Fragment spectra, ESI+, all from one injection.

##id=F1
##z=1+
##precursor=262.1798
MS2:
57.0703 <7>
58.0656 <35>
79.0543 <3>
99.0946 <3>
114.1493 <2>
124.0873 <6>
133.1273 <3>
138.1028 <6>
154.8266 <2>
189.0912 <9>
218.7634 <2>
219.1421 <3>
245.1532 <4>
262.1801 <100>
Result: Ion formula C16H24NO2+; adduct and structure open. Eluted at 8.2 min.
Fragment ions: 57.0703 C4H9+; 58.0656 C3H8N+; 79.0543 C6H7+; 189.0912 C12H13O2+ (C4H11N lost); 245.1532 C16H21O2+ (NH3 lost); 262.1801 C16H24NO2+ precursor

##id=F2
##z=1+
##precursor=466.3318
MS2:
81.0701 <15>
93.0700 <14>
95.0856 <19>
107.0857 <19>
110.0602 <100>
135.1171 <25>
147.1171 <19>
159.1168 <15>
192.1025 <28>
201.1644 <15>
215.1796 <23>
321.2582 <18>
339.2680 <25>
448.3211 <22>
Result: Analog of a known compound (CC(CCC(=O)O)C1CCC2C3C(O)CC4CC(Nc5ccc(O)cc5)CCC4(C)C3CCC12C); mass difference -18.0106, -H2O. That gives C30H44NO3+. The formula is firmer than the structure. Eluted at 5.2 min.
Fragment ions: 81.0701 C6H9+; 93.0700 C7H9+; 95.0856 C7H11+; 107.0857 C8H11+; 110.0602 C6H8NO+; 135.1171 C10H15+; 147.1171 C11H15+; 159.1168 C12H15+; 201.1644 C15H21+; 215.1796 C16H23+; 321.2582 C24H33+; 339.2680 C24H35O+

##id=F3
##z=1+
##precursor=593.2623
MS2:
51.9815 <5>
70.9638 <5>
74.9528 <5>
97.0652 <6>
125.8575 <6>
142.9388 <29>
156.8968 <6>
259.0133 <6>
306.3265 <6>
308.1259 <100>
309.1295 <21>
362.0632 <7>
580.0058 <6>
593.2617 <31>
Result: Ion formula C34H38N2NaO6+; adduct and structure open. Another ion of the same compound would help confirm this. Eluted at 5.5 min.
Fragment ions: 97.0652 C6H9O+; 308.1259 C17H19NNaO3+; 362.0632 C18H13NNaO6+; 593.2617 C34H38N2NaO6+ precursor

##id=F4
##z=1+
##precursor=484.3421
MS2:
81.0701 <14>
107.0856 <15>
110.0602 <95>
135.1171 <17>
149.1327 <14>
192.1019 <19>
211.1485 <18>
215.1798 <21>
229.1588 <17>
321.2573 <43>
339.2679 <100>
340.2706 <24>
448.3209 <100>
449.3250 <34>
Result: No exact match. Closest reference: Phe-DCA, CC(CCC(=O)NC(Cc1ccccc1)C(=O)O)C1CCC2C3CCC4CC(O)CCC4(C)C3CC(O)C12C ([M+H]+ 540.3684), shifted by -56.0262 (-C3H4O). So [M+H]+ of C30H45NO4. The scaffold is a hypothesis. Eluted at 5.5 min.
Fragment ions: 81.0701 C6H9+; 107.0856 C8H11+; 110.0602 C6H8NO+; 135.1171 C10H15+; 149.1327 C11H17+; 192.1019 C11H14NO2+; 211.1485 C16H19+; 215.1798 C16H23+; 229.1588 C16H21O+; 321.2573 C24H33+; 339.2679 C24H35O+; 448.3209 C30H42NO2+ (2 H2O lost)

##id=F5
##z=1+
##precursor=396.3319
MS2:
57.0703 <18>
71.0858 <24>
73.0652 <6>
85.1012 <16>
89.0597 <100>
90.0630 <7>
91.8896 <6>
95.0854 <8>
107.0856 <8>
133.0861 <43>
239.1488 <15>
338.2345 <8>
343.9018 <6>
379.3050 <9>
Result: C20H46NO6+; most likely C20H42O6 as [M+NH4]+. No structure assigned. Class: Organooxygen compounds. Eluted at 5.4 min.
Ranked candidates for C20H42O6 [M+NH4]+: 52% 2-[2-[2-[2-(2-decoxyethoxy)ethoxy]ethoxy]ethoxy]ethanol, CCCCCCCCCCOCCOCCOCCOCCOCCO; 6% CCCCC(C)CCCCOCCOCCOCCOCCOCCO; 5% CCCCCCC(C)CCOCCOCCOCCOCCOCCO; 4% CC(C)CCCCCCCOCCOCCOCCOCCOCCO; 4% CCCCCC(C)CCCOCCOCCOCCOCCOCCO; 29% none of these
Fragment ions: 57.0703 C4H9+; 71.0858 C5H11+; 73.0652 C4H9O+; 85.1012 C6H13+; 89.0597 C4H9O2+; 95.0854 C7H11+; 107.0856 C8H11+; 133.0861 C6H13O3+; 239.1488 C10H23O6+; 379.3050 C20H43O6+ (NH3 lost)

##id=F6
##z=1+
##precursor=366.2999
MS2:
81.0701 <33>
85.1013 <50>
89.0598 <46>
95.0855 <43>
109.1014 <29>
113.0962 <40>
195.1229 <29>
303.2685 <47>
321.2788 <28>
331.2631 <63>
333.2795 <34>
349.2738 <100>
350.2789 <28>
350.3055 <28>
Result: Ion formula C22H40NO3+; adduct and structure open. Eluted at 5.8 min.
Fragment ions: 81.0701 C6H9+; 85.1013 C6H13+; 95.0855 C7H11+; 109.1014 C8H13+; 113.0962 C7H13O+; 303.2685 C21H35O+ (CH5NO2 lost); 321.2788 C21H37O2+ (CH3NO lost); 331.2631 C22H35O2+ (H2O + NH3 lost); 349.2738 C22H37O3+ (NH3 lost)
